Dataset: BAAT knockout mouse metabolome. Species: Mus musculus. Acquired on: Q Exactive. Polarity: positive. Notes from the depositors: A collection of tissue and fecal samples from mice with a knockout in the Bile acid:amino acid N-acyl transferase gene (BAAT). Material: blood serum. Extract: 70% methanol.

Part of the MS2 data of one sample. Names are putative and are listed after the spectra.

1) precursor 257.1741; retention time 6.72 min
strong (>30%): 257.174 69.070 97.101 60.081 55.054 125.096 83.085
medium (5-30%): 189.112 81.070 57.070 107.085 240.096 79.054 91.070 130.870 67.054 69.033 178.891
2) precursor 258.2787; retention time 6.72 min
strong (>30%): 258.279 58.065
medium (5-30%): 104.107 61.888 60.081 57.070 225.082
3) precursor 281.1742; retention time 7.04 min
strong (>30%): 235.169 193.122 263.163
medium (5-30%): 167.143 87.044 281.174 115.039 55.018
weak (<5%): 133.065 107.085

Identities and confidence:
1 (257.1741): Composition C14H25O4+; not identified further.
Annotated peaks: 257.174: precursor | 189.112: C9H17O4+ (C5H8 lost) | 125.096: C8H13O+ | 107.085: C8H11+ | 97.101: C7H13+ | 83.085: C6H11+ | 81.070: C6H9+ | 79.054: C6H7+ | 69.070: C5H9+ | 69.033: C4H5O+ | 67.054: C5H7+ | 57.070: C4H9+ | 55.054: C4H7+
Possible structures for C14H24O4 [M+H]+ (probability): 1,7-dioxacyclohexadecane-8,16-dione, O=C1CCCCCCCC(=O)OCCCCCO1 (0.08) | 1,5-dioxacyclohexadecane-6,16-dione, O=C1CCCCCCCCCC(=O)OCCCO1 (0.03) | not listed (0.89)
2 (258.2787): Composition C16H36NO+; not identified further.
Annotated peaks: 258.279: precursor | 104.107: C5H14NO+ | 60.081: C3H10N+ | 58.065: C3H8N+ | 57.070: C4H9+
3 (281.1742): Likely formula C16H24O4 ([M+H]+, ion C16H25O4+).
Annotated peaks: 281.174: precursor | 263.163: C16H23O3+ (H2O lost) | 235.169: C15H23O2+ (CH2O2 lost) | 193.122: C12H17O2+ (C4H8O2 lost) | 167.143: C11H19O+ | 133.065: C9H9O+ | 115.039: C5H7O3+ | 107.085: C8H11+ | 87.044: C4H7O2+ | 55.018: C3H3O+
Possible structures for C16H24O4 [M+H]+ (probability): CCCCCc1oc(C(=O)CCCC(=O)O)c(C)c1C (in silico) (0.15) | not listed (0.85)
